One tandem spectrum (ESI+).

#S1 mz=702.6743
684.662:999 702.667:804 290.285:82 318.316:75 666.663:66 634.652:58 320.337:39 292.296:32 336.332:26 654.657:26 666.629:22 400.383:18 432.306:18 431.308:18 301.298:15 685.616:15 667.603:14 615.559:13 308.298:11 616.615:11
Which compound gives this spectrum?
Level 4: C46H87NO3 | [M+H]+. Retention time: 540 s.
Annotated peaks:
702.667 = C46H88NO3+ precursor
684.662 = C46H86NO2+
634.652 = C42H84NO2+
318.316 = C22H40N+
290.285 = C20H36N+

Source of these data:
Source: Homo sapiens
Treatment: BSA-oleate
Dose: 200 µM oleate for 24 h
Medium: delipidated serum DMEM
Strain: HuH-7_Lok
Genotype: PNPLA3 knockdown (shRNA)
Material: HuH-7_Lok liver cell line cells
Project: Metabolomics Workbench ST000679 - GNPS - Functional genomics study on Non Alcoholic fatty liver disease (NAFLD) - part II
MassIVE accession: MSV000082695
